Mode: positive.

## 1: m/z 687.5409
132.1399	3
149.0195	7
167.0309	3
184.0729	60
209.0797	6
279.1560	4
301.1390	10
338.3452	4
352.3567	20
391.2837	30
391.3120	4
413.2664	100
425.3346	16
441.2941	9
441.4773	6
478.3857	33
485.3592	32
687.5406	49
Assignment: Level 3: SM 33:2;O2 | C38H75N2O6P | [M+H]+. Elutes at 5.1 min.
Peak formulas, by exact mass: 184.0729 C5H15NO4P+; 352.3567 C23H46NO+; 413.2664 C22H40NO4P+•; 441.4773 C28H61N2O+; 687.5406 C38H76N2O6P+ precursor

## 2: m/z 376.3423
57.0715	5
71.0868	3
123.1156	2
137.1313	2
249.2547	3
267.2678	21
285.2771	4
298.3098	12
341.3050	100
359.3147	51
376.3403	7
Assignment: Ion C21H46NO4+, likely [M+NH4]+ of C21H42O4; structure open. Class: Glycerolipids. Elutes at 3.7 min.
Peak formulas, by exact mass: 267.2678 C18H35O+; 285.2771 C18H37O2+; 298.3098 C19H40NO+; 341.3050 C21H41O3+; 359.3147 C21H43O4+; 376.3403 C21H46NO4+ precursor

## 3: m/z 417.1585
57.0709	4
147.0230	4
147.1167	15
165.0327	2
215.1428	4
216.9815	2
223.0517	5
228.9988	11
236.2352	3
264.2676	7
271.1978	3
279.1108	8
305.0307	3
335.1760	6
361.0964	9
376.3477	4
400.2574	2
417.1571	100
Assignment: Ion C19H31O6P2+, likely [M+H]+ of C19H30O6P2; structure open. Class: Benzene and substituted derivatives. Elutes at 5.2 min.
Candidates for C19H30O6P2 [M+H]+, with the chance of each: CC(C)(C)c1ccc(OP2OCC3(COP(O)OC3)CO2)c(C(C)(C)C)c1: 0.59; other: 0.41
Peak formulas, by exact mass: 147.1167 C11H15+; 215.1428 C15H19O+; 216.9815 C7H7O4P2+; 223.0517 C11H12O3P+; 279.1108 C8H25O6P2+; 335.1760 C19H28O3P+; 361.0964 C15H23O6P2+; 417.1571 C19H31O6P2+ precursor

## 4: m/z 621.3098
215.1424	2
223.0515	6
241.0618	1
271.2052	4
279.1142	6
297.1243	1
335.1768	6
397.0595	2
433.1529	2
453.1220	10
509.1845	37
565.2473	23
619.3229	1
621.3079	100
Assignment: Ion C33H51O7P2+, likely [M+H]+ of C33H50O7P2; structure open. Elutes at 4.9 min.
Candidates for C33H50O7P2 [M+H]+, with the chance of each: CC(C)(C)c1ccc(OP2OCC3(CO2)COP(=O)(Oc2ccc(C(C)(C)C)cc2C(C)(C)C)OC3)c(C(C)(C)C)c1: 0.30; CC(C)(C)c1ccc(OP2(=O)OCC3(CO2)COP(=O)(c2ccc(C(C)(C)C)cc2C(C)(C)C)OC3)c(C(C)(C)C)c1 (in silico): 0.04; other: 0.66
Peak formulas, by exact mass: 215.1424 C15H19O+; 223.0515 C11H12O3P+; 271.2052 C19H27O+; 279.1142 C15H20O3P+; 335.1768 C19H28O3P+; 397.0595 C17H19O7P2+; 433.1529 C19H31O7P2+; 453.1220 C21H27O7P2+; 509.1845 C25H35O7P2+; 565.2473 C29H43O7P2+; 621.3079 C33H51O7P2+ precursor

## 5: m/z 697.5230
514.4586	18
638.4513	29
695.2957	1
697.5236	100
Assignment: Lipid SM 32:1;O2 (C37H75N2O6P, [M+Na]+); chains and positions are not fixed. Elutes at 5.2 min.
Peak formulas, by exact mass: 638.4513 C34H66NNaO6P+; 697.5236 C37H75N2NaO6P+ precursor

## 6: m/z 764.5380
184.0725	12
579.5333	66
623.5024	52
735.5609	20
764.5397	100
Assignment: Level 3: PS 34:0 | C40H78NO10P | [M+H]+. Elutes at 6.3 min.
Peak formulas, by exact mass: 579.5333 C37H71O4+; 764.5397 C40H79NO10P+ precursor

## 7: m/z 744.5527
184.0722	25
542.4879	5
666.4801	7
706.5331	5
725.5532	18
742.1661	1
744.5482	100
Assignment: The ion is C41H79NO8P+. Class: Glycerophospholipids. Elutes at 6.1 min.
Peak formulas, by exact mass: 184.0722 C5H15NO4P+; 706.5331 C38H77NO8P+; 744.5482 C41H79NO8P+ precursor

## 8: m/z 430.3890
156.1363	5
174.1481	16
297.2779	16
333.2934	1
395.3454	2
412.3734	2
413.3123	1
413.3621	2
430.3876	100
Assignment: Ion C25H52NO4+, likely [M+H]+ of C25H51NO4; structure open. Class: Fatty Acyls. Elutes at 4.4 min.
Candidates for C25H51NO4 [M+H]+, with the chance of each: CCCCCCCCCCCCCCCC(=O)OC(C)CN(CC(C)O)CC(C)O (in silico): 0.17; other: 0.83
Peak formulas, by exact mass: 174.1481 C9H20NO2+; 297.2779 C19H37O2+; 413.3621 C25H49O4+; 430.3876 C25H52NO4+ precursor

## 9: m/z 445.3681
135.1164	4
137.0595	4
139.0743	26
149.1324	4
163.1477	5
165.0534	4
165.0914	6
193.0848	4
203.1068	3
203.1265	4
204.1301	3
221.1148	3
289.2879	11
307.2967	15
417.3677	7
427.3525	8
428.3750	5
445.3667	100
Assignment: The ion is C29H49O3+. Elutes at 6.0 min.
Peak formulas, by exact mass: 135.1164 C10H15+; 137.0595 C8H9O2+; 139.0743 C8H11O2+; 149.1324 C11H17+; 163.1477 C12H19+; 165.0534 C9H9O3+; 165.0914 C10H13O2+; 193.0848 C11H13O3+; 203.1068 C13H15O2+; 289.2879 C21H37+; 445.3667 C29H49O3+ precursor

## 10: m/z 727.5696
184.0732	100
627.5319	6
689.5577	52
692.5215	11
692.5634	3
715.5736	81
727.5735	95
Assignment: Lipid: SM 36:3;O2 (C41H79N2O6P, [M+H]+). Sum composition; the individual chains are not resolved. Elutes at 5.8 min.
Peak formulas, by exact mass: 184.0732 C5H15NO4P+; 689.5577 C38H78N2O6P+; 727.5735 C41H80N2O6P+ precursor

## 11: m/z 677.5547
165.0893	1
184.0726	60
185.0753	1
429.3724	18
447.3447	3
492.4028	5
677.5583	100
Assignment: Lipid: SM 32:0;O2 (C37H77N2O6P, [M+H]+). Elutes at 5.5 min.
Peak formulas, by exact mass: 184.0726 C5H15NO4P+; 677.5583 C37H78N2O6P+ precursor

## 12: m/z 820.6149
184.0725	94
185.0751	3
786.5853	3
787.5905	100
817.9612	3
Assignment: Level 3: PC O-40:6 | C48H86NO7P | [M+H]+. Elutes at 6.5 min.
Peak formulas, by exact mass: 184.0725 C5H15NO4P+; 787.5905 C47H82NO6P+•

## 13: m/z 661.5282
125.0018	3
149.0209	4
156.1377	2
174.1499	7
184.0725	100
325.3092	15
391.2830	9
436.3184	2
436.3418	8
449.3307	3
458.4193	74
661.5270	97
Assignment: Level 3: SM 31:1;O2 | C36H73N2O6P | [M+H]+. Sum composition; the individual chains are not resolved. Elutes at 4.9 min.
Peak formulas, by exact mass: 184.0725 C5H15NO4P+; 325.3092 C21H41O2+; 661.5270 C36H74N2O6P+ precursor

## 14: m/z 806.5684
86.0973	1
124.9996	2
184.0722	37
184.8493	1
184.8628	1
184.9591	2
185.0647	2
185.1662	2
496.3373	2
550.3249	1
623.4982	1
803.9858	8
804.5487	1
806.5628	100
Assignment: Lipid: PC 38:6 (C46H80NO8P, [M+H]+). Elutes at 6.3 min.
Peak formulas, by exact mass: 124.9996 C2H6O4P+; 184.0722 C5H15NO4P+; 496.3373 C24H51NO7P+; 806.5628 C46H81NO8P+ precursor

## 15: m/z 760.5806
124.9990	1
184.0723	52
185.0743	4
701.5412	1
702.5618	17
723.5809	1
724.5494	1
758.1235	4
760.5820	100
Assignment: PC 34:1, C42H82NO8P, [M+H]+; phosphatidylcholine by its class-specific fragments. Elutes at 5.6 min.
Peak formulas, by exact mass: 184.0723 C5H15NO4P+; 760.5820 C42H83NO8P+ precursor

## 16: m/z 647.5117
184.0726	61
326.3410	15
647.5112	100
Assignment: sphingomyelin; SM 30:1;O2; C35H71N2O6P; [M+H]+. Sum composition; the individual chains are not resolved. Elutes at 4.4 min.
Peak formulas, by exact mass: 184.0726 C5H15NO4P+; 326.3410 C21H44NO+; 647.5112 C35H72N2O6P+ precursor

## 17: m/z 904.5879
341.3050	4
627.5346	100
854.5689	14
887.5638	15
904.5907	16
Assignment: Ion C47H87NO13P+, likely [M+NH4]+ of C47H83O13P; structure open. Class: Glycerophospholipids. Elutes at 5.9 min.
Peak formulas, by exact mass: 341.3050 C21H41O3+; 627.5346 C41H71O4+; 854.5689 C43H85NO13P+; 887.5638 C47H84O13P+; 904.5907 C47H87NO13P+ precursor

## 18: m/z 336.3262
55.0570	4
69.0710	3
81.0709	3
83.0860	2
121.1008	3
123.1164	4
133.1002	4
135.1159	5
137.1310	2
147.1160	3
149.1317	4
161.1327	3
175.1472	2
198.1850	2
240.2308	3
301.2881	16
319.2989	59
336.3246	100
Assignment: Tentative composition C22H42NO+. Elutes at 3.9 min.
Peak formulas, by exact mass: 83.0860 C6H11+; 121.1008 C9H13+; 123.1164 C9H15+; 133.1002 C10H13+; 135.1159 C10H15+; 147.1160 C11H15+; 149.1317 C11H17+; 161.1327 C12H17+; 240.2308 C15H30NO+; 301.2881 C22H37+; 319.2989 C22H39O+; 336.3246 C22H42NO+ precursor

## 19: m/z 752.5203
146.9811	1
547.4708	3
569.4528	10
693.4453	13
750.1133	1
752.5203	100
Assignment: Ion C40H76NNaO8P+, likely [M+Na]+ of C40H76NO8P; structure open. Class: Glycerophospholipids. Elutes at 5.8 min.
Peak formulas, by exact mass: 146.9811 C2H5NaO4P+; 693.4453 C37H67NaO8P+; 752.5203 C40H76NNaO8P+ precursor

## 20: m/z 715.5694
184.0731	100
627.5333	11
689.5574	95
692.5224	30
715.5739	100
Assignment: Fragments are those of a sphingomyelin. Mass fits SM 35:2;O2, C40H79N2O6P, as [M+H]+. Elutes at 5.8 min.
Peak formulas, by exact mass: 184.0731 C5H15NO4P+; 689.5574 C38H78N2O6P+; 715.5739 C40H80N2O6P+ precursor

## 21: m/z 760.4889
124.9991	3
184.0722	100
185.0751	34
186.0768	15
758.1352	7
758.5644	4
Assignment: The ion is C41H72NNaO8P+. Elutes at 6.5 min.

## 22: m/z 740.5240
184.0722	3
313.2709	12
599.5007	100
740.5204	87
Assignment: The ion is C41H75NO8P+. Class: Glycerophospholipids. Elutes at 6.4 min.
Peak formulas, by exact mass: 599.5007 C39H67O4+; 740.5204 C41H75NO8P+ precursor

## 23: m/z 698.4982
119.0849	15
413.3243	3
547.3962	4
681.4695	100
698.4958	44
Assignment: Tentative composition C42H68NO7+. Elutes at 6.2 min.
Peak formulas, by exact mass: 119.0849 C9H11+; 681.4695 C42H65O7+; 698.4958 C42H68NO7+ precursor

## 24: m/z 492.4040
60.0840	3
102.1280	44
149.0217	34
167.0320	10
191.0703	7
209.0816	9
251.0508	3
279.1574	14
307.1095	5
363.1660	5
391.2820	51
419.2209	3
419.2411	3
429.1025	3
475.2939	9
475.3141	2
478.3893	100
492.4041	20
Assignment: The ion is C30H54NO4+. Elutes at 3.5 min.
Peak formulas, by exact mass: 102.1280 C6H16N+; 191.0703 C11H11O3+; 209.0816 C11H13O4+; 279.1574 C16H23O4+; 391.2820 C24H39O4+; 478.3893 C29H52NO4+; 492.4041 C30H54NO4+ precursor

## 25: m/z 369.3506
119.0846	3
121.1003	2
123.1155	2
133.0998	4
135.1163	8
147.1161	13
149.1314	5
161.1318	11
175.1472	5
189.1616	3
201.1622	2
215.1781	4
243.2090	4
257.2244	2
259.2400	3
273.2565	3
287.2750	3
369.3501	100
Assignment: The ion is C27H45+. Elutes at 6.0 min.
Peak formulas, by exact mass: 119.0846 C9H11+; 121.1003 C9H13+; 135.1163 C10H15+; 147.1161 C11H15+; 149.1314 C11H17+; 161.1318 C12H17+; 175.1472 C13H19+; 215.1781 C16H23+; 243.2090 C18H27+; 273.2565 C20H33+; 369.3501 C27H45+ precursor

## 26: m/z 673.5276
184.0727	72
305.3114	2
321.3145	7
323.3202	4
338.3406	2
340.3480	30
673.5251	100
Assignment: sphingomyelin; SM 32:2;O2; C37H73N2O6P; [M+H]+. Elutes at 4.5 min.
Peak formulas, by exact mass: 184.0727 C5H15NO4P+; 321.3145 C22H41O+; 673.5251 C37H74N2O6P+ precursor

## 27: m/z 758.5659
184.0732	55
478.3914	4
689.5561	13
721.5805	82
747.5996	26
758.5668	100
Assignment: phosphatidylcholine; PC 34:2; C42H80NO8P; [M+H]+. Elutes at 5.7 min.
Peak formulas, by exact mass: 184.0732 C5H15NO4P+; 758.5668 C42H81NO8P+ precursor

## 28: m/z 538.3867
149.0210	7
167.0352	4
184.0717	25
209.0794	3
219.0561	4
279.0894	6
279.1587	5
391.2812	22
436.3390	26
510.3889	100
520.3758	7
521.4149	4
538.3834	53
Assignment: Ion C27H57NO7P+, likely [M+H]+ of C27H56NO7P; structure open. Class: Glycerophospholipids. Elutes at 3.0 min.
Peak formulas, by exact mass: 184.0717 C9H12O4+•; 279.1587 C16H23O4+; 510.3889 C26H57NO6P+; 520.3758 C27H55NO6P+; 538.3834 C27H57NO7P+ precursor

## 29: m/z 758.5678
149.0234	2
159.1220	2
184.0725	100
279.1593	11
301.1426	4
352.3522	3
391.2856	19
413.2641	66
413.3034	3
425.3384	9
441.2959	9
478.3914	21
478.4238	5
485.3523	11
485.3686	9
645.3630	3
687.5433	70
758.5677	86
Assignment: Level 3: PC 34:2 | C42H80NO8P | [M+H]+. Elutes at 5.1 min.
Peak formulas, by exact mass: 184.0725 C5H15NO4P+; 279.1593 C16H23O4+; 413.2641 C19H42O7P+; 425.3384 C22H50O5P+; 441.2959 C21H46O7P+; 478.4238 C30H56NO3+; 758.5677 C42H81NO8P+ precursor

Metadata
Species: Homo sapiens
Run details: material: plasma
Study: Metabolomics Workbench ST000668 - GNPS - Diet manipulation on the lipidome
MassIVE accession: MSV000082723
